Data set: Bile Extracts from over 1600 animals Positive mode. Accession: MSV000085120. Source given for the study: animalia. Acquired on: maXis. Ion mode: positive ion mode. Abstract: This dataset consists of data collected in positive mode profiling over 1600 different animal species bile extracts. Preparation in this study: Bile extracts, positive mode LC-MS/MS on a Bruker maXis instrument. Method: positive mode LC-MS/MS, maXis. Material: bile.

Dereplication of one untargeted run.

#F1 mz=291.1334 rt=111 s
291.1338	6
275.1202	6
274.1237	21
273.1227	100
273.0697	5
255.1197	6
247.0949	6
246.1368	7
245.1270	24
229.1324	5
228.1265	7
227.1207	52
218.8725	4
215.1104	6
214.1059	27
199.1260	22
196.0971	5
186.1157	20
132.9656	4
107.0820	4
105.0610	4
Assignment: Ion C15H19N2O4+, likely [M+H]+ of C15H18N2O4; structure open.

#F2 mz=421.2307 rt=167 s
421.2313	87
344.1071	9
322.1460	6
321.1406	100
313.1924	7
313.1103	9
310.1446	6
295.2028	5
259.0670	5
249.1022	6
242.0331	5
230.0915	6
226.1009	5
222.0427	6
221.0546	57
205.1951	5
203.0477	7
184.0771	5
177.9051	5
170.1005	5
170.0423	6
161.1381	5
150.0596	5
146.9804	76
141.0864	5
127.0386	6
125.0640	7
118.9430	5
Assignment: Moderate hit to Tri(butoxyethyl)phosphate, C(COP(=O)(OCCOCCCC)OCCOCCCC)OCCCC; C18H39O7P as [M+Na]+. The formula is firmer than the structure.

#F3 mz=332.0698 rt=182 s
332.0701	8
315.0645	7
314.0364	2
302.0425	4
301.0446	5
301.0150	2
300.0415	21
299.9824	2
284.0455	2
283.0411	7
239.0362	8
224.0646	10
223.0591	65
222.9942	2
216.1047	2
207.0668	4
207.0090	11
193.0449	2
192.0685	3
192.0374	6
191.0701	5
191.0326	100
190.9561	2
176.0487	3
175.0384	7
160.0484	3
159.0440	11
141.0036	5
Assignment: Ion C15H14N3O4S+, likely [M+H]+ of C15H13N3O4S; structure open. Class: Benzimidazoles.
Possible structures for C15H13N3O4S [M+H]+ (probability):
COC(=O)Nc1nc2ccc(S(=O)c3ccc(O)cc3)cc2[nH]1 (0.15)
other (0.85)

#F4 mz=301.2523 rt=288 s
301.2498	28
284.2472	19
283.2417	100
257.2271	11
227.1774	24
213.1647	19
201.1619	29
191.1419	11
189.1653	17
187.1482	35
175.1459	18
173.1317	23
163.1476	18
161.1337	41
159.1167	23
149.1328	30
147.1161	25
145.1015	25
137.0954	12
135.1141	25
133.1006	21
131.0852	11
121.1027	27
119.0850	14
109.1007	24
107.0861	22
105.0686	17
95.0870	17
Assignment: Composition C21H33O+; not identified further.
Possible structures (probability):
3alpha-hydroxy-5alpha-pregnan-20-one, CC(=O)C1CCC2C3CCC4CC(O)CCC4(C)C3CCC12C as [M+H-H2O]+ (0.30)
5alpha-Pregn-2-en-20-one, CC(=O)C1CCC2C3CCC4CC=CCC4(C)C3CCC12C as [M+H]+ (0.09)
CC(=O)C1CCC2C3CCC4CCCCC4(C)C3CC(O)C12C as [M+H-H2O]+ (0.07)
other (0.54)

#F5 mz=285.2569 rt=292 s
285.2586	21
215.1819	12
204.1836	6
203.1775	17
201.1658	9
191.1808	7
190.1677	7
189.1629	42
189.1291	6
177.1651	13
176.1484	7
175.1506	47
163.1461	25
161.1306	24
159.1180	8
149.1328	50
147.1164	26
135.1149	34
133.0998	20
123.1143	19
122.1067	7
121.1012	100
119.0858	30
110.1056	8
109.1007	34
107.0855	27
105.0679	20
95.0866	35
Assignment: Composition C21H33+; not identified further.

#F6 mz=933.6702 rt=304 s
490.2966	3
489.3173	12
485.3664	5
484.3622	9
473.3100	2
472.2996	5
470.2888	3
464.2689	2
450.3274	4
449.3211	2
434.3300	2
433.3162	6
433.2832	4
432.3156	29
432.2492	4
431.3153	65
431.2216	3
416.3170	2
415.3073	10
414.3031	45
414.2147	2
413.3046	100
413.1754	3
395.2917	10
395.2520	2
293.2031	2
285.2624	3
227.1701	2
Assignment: Composition C54H93O12+; not identified further. Class: Steroids and steroid derivatives.
Possible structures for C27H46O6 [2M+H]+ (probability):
CC(CCC(O)C(C)C(=O)O)C1CCC2C3C(O)CC4CC(O)CCC4(C)C3CC(O)C12C (0.30)
CC(CCCC(C)(O)C(=O)O)C1CCC2C3C(O)CC4CC(O)CCC4(C)C3CC(O)C12C (0.08)
CC(CCCC(CO)C(=O)O)C1CCC2C3C(O)CC4CC(O)CCC4(C)C3CC(O)C12C (0.06)
CC(CCCC(C)C1C(O)CC2C3C(O)CC4CC(O)CCC4(C)C3CC(O)C21C)C(=O)O (0.04)
other (0.52)

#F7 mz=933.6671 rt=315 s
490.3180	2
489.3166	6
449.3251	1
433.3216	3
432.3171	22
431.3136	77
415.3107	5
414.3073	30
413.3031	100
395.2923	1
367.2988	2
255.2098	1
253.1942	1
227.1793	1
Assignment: Composition C54H93O12+; not identified further.
Possible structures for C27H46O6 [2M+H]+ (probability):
CC(CCC(O)C(C)C(=O)O)C1CCC2C3C(O)CC4CC(O)CCC4(C)C3CC(O)C12C (0.30)
CC(CCCC(C)(O)C(=O)O)C1CCC2C3C(O)CC4CC(O)CCC4(C)C3CC(O)C12C (0.08)
CC(CCCC(CO)C(=O)O)C1CCC2C3C(O)CC4CC(O)CCC4(C)C3CC(O)C12C (0.06)
CC(CCCC(C)C1C(O)CC2C3C(O)CC4CC(O)CCC4(C)C3CC(O)C21C)C(=O)O (0.04)
other (0.52)

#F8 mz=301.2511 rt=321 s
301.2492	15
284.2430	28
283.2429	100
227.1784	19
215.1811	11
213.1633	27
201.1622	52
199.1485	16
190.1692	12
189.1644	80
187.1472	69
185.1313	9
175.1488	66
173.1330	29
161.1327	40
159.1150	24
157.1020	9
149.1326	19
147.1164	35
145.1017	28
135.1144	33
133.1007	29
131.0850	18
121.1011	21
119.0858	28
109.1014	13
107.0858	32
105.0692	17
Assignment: Composition C21H33O+; not identified further. Class: Steroids and steroid derivatives.

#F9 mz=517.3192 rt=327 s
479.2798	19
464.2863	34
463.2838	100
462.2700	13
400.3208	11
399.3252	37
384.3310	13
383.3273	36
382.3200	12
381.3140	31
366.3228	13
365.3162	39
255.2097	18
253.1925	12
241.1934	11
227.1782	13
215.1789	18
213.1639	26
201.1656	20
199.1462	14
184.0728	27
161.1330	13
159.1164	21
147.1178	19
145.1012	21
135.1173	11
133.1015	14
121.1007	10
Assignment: Ion C27H49O7S+, likely [M+H]+ of C27H48O7S; structure open. Class: Steroids and steroid derivatives.
Possible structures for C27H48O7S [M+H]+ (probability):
CC(CCCC(C)C1CCC2C3C(O)CC4CC(O)CCC4(C)C3CC(O)C12C)COS(=O)(=O)O (in silico) (0.13)
other (0.87)

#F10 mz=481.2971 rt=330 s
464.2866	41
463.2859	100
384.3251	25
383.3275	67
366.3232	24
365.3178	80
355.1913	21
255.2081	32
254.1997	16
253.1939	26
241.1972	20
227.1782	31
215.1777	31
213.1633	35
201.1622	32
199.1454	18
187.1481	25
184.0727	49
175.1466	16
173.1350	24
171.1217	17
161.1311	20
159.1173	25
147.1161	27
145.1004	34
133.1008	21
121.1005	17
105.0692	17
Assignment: Formula only (level 4): ion C27H45O5S+; adduct uncertain.

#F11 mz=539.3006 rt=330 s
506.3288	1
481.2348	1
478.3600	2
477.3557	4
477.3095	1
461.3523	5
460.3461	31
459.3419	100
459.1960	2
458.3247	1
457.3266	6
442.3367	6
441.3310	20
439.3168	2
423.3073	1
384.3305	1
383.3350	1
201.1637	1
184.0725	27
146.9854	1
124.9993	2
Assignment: Ion C27H48NaO7S+, likely [M+Na]+ of C27H48O7S; structure open. Class: Steroids and steroid derivatives.

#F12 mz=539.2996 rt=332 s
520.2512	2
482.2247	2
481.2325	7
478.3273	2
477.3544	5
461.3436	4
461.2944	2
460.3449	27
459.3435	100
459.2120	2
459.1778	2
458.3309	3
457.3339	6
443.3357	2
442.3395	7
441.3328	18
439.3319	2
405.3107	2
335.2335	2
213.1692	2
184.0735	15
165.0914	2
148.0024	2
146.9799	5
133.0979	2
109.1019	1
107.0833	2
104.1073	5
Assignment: Ion C27H48NaO7S+, likely [M+Na]+ of C27H48O7S; structure open. Class: Steroids and steroid derivatives.
